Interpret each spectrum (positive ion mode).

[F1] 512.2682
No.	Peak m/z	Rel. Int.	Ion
1	107.087	1705
2	126.023	7100	C2H8NO3S+
3	143.081	1628
4	145.099	1752
5	157.099	1752
6	183.117	2607	C14H15+
7	199.149	4507	C15H19+
8	208.064	4822	C7H14NO4S+
9	209.132	3789	C16H17+
10	211.149	2191
11	225.159	1868
12	227.143	5122	C16H19O+
13	235.150	1573
14	243.138	2693	C16H19O2+
15	253.161	1906
16	307.246	1566	C20H35S+
17	333.217	5518
18	335.238	6558	C24H31O+
19	337.255	2045	C21H37OS+
20	351.236	10000	C21H35O2S+
21	352.241	1597
22	353.249	4429	C24H33O2+
23	369.245	3828	C21H37O3S+
24	460.253	2354
25	462.265	1759
26	476.250	2346
27	478.255	2098
28	494.256	3125	C26H40NO6S+ (loss of H2O)
-> Ion formula C26H42NO7S+; adduct and structure open. Likely class: Steroids and steroid derivatives. Eluted at 3.9 min.

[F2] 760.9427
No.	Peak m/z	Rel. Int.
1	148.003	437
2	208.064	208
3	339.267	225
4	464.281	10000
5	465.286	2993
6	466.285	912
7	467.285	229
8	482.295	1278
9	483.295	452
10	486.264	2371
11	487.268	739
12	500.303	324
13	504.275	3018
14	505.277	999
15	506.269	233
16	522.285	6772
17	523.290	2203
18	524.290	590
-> Unknown. Eluted at 4.5 min.

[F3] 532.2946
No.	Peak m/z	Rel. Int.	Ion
1	126.021	2825	C2H8NO3S+
2	143.083	931
3	157.100	1356
4	159.114	1003
5	184.071	751
6	185.131	939
7	195.117	1689	C15H15+
8	197.129	1405
9	199.150	1340
10	208.065	3135
11	209.132	2009	C16H17+
12	211.148	1232	C16H19+
13	225.162	1302
14	227.145	4109
15	235.145	1017
16	248.095	789	C10H18NO4S+
17	253.160	1375
18	317.223	3467
19	318.233	1066	C24H30+•
20	323.237	1656	C23H31O+
21	335.237	10000	C24H31O+
22	336.242	2944
23	352.233	778	C16H34NO7+
24	353.246	988
25	354.172	759	C18H28NO4S+
26	460.253	3909	C26H38NO4S+ (loss of H8O4)
27	461.259	2876	C26H39NO4S+•
28	478.270	916
-> Likely formula C26H45NO8S ([M+H]+, ion C26H46NO8S+). Likely class: Steroids and steroid derivatives. Eluted at 3.5 min.
Chance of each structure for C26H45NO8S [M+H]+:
  CC(CCC(=O)NCCS(=O)(=O)O)C1CCC2(O)C3C(O)CC4CC(O)CC(O)C4(C)C3CCC12C, p=4%
  CC(CCC(=O)NCCS(=O)(=O)O)C1CCC2C3C(O)C(O)C4CC(O)CCC4(C)C3CC(O)C12C (in silico), p=3%
  CC(CCC(=O)NCCS(=O)(=O)O)C1CCC2C3C(O)CC4CC(O)CC(O)C4(C)C3CC(O)C12C (in silico), p=3%
  something else, p=90%

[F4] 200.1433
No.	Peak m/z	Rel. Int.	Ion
1	143.073	1224	C10H9N+•
2	144.077	240
3	157.088	959	C11H11N+•
4	158.059	191
5	158.094	240
6	170.096	7827	C12H12N+ (loss of C2H6)
7	171.104	4417	C12H13N+•
8	172.108	675
9	175.062	390
10	184.111	193
11	185.118	162
12	200.143	10000	precursor
-> Likely formula C14H17N ([M+H]+, ion C14H18N+). Likely class: Quinolines and derivatives. Eluted at 3.4 min.

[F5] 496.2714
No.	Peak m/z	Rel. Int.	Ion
1	105.070	1946	C8H9+
2	126.022	9673	C2H8NO3S+
3	145.101	2605	C11H13+
4	157.102	5249	C12H13+
5	159.117	3760	C12H15+
6	161.132	1923	C12H17+
7	175.150	2136
8	183.118	2360
9	185.131	2278
10	187.147	2096	C14H19+
11	191.143	2136	C13H19O+
12	197.133	2976	C15H17+
13	199.149	4287
14	208.064	10000	C7H14NO4S+
15	209.133	2668	C16H17+
16	211.148	3328	C16H19+
17	215.182	1941
18	227.142	2323
19	229.159	2341	C16H21O+
20	253.160	2081	C18H21O+
21	317.222	4104
22	319.239	2522
23	335.237	7202	C24H31O+
24	336.239	2487
25	337.249	6099
26	371.258	2136	C24H35O3+
27	460.251	4583	C26H38NO4S+ (loss of 2 H2O)
28	462.266	5635
-> Ion formula C26H42NO6S+; adduct and structure open. Likely class: Steroids and steroid derivatives. Eluted at 4.1 min.

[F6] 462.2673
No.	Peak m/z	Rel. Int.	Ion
1	105.071	1246	C8H9+
2	126.022	5479	C2H8NO3S+
3	131.084	1242
4	133.100	2161	C10H13+
5	145.101	1665	C11H13+
6	147.117	1292	C11H15+
7	157.100	1761
8	159.117	3328	C12H15+
9	161.134	2246
10	171.117	1356	C13H15+
11	173.136	2517	C10H21S+
12	175.149	1292
13	177.128	1128	C12H17O+
14	183.115	1185
15	185.134	2380
16	187.149	1399	C14H19+
17	199.148	10000	C15H19+
18	200.150	1282
19	208.065	4143	C7H14NO4S+
20	209.132	1427	C16H17+
21	211.148	1576	C16H19+
22	213.164	2413	C16H21+
23	214.171	1427	C16H22+•
24	239.181	1271
25	300.125	1149
26	319.243	1541	C24H31+
27	337.255	3601	C21H37OS+
28	462.263	1847	precursor
-> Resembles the [M+H-2H2O]+ spectrum of Taurodeoxycholic acid (CC(CCC(=O)NCCS(=O)(=O)O)C1CCC2C3CCC4CC(O)CCC4(C)C3CC(O)C12C, m/z 464.2829); the precursor differs by -H2. (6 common, 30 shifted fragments) Ion formula C26H40NO4S+. The link is tentative. May be an in-source fragment of F1. Eluted at 3.8 min.

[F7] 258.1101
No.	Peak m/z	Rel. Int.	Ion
1	98.985	1370
2	104.108	6890	C5H14NO+ choline
3	105.113	393
4	125.000	9312	C2H6O4P+
5	126.002	303
6	143.010	307
7	166.064	417
8	184.074	10000	C5H15NO4P+ phosphocholine head group
9	185.076	582
10	258.111	633	precursor
-> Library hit: Glycero-3-phosphocholine; C8H20NO6P; [M+H]+; C[N+](C)(C)CCOP(=O)([O-])OCC(O)CO. Belongs to Lipids and lipid-like molecules > Glycerophospholipids. Eluted at 0.3 min.

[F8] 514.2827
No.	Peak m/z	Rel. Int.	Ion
1	126.023	2849	C2H8NO3S+
2	159.116	800	C12H15+
3	197.134	1030
4	199.149	1670	C15H19+
5	208.064	2234	C7H14NO4S+
6	209.132	1780	C16H17+
7	211.147	1021	C16H19+
8	213.165	1064
9	225.165	971
10	227.143	3635	C16H19O+
11	235.148	1510	C18H19+
12	243.138	1063	C16H19O2+
13	245.153	1259	C16H21O2+
14	253.160	2173	C18H21O+
15	293.227	836
16	307.241	1671	C23H31+
17	317.228	2515	C24H29+
18	318.228	823
19	325.251	797
20	335.237	10000	C24H31O+
21	336.239	2340
22	353.248	7075	C24H33O2+
23	354.250	1451
24	371.256	1425
25	460.251	2465	C26H38NO4S+ (loss of 3 H2O)
26	461.251	834
27	478.263	2361	C26H40NO5S+ (loss of 2 H2O)
28	496.271	1292	C26H42NO6S+ (loss of H2O)
-> Ion formula C26H44NO7S+; adduct and structure open. Likely class: Steroids and steroid derivatives. Eluted at 4.0 min.

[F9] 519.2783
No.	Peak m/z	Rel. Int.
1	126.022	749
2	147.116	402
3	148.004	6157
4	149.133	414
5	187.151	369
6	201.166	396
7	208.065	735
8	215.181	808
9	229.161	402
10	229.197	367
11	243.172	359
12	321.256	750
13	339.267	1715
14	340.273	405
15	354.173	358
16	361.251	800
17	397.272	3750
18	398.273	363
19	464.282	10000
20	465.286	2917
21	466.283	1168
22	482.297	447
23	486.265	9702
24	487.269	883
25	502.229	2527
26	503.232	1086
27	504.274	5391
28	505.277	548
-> Not annotated. Eluted at 4.6 min.

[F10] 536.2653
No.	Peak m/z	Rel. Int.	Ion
1	126.017	264
2	148.004	10000	C2H7NNaO3S+
3	149.006	593
4	149.998	712	C5H5NNaOS+
5	183.118	288
6	184.072	315
7	228.147	257
8	338.255	331
9	375.233	417	C21H36NaO2S+
10	376.230	286
11	393.256	319
12	394.240	322
13	411.249	2490	C24H36NaO4+
14	412.266	646	C20H39NNaO6+
15	429.266	588
16	462.263	260
17	463.274	369
18	484.247	491
19	500.249	1082
20	501.247	334
21	502.258	1022
22	503.243	407
23	518.257	1429
24	519.260	779
25	520.257	567
26	521.263	248
27	533.301	526
28	536.267	624	precursor
-> Ion formula C26H43NNaO7S+; adduct and structure open. Likely class: Steroids and steroid derivatives. Eluted at 4.0 min.

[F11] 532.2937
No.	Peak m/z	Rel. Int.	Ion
1	126.023	1946	C2H8NO3S+
2	148.003	1293
3	199.148	1195	C15H19+
4	208.065	1919	C7H14NO4S+
5	209.133	858	C16H17+
6	211.146	1055
7	213.164	480	C16H21+
8	225.130	542	C13H21OS+
9	225.164	1030	C17H21+
10	227.143	2327	C16H19O+
11	235.149	716
12	253.158	1859	C18H21O+
13	279.173	494
14	307.239	632
15	317.225	2408
16	318.229	837
17	335.236	10000	C24H31O+
18	336.241	2642
19	352.158	827
20	353.249	1960	C24H33O2+
21	354.251	504
22	411.251	1364
23	460.251	3589	C26H38NO4S+ (loss of H8O4)
24	461.253	1343
25	462.249	659
26	478.263	3232	C26H40NO5S+ (loss of 3 H2O)
27	479.268	1149
28	496.274	826	C26H42NO6S+ (loss of 2 H2O)
-> Likely formula C26H45NO8S ([M+H]+, ion C26H46NO8S+). Likely class: Steroids and steroid derivatives. Eluted at 3.9 min.
Chance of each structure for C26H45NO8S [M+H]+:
  CC(CCC(=O)NCCS(=O)(=O)O)C1CCC2(O)C3C(O)CC4CC(O)CC(O)C4(C)C3CCC12C, p=4%
  CC(CCC(=O)NCCS(=O)(=O)O)C1CCC2C3C(O)C(O)C4CC(O)CCC4(C)C3CC(O)C12C (in silico), p=3%
  CC(CCC(=O)NCCS(=O)(=O)O)C1CCC2C3C(O)CC4CC(O)CC(O)C4(C)C3CC(O)C12C (in silico), p=3%
  something else, p=90%

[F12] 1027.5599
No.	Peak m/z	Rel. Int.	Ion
1	317.224	226
2	335.238	1024
3	336.238	275
4	353.246	787	C16H37N2O4S+
5	354.252	217
6	371.261	284
7	460.251	2092	C26H38NO4S+
8	461.251	767
9	478.264	4792
10	479.267	1351
11	480.266	452
12	496.273	10000	C26H42NO6S+
13	497.275	3181
14	498.273	771	C22H44NO9S+
15	514.284	6387	C26H44NO7S+
16	515.287	2264
17	516.282	615
18	517.288	215
19	1027.554	444	precursor
-> Ion formula C52H87N2O14S2+; adduct and structure open. Likely class: Steroids and steroid derivatives. Eluted at 3.9 min.

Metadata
Listed for the study as a whole: Alouatta sara, Amazona leucocephala, apteryx mantelli, Arapaima gigas
Instrument: maXis
Method: Kinetex Polar C18, qTOF maXis, positive mode
Extract: methanol, 6x diluted
Study: FB-IIN-GNPS Bile acids animal extracts 88 pos
Accession: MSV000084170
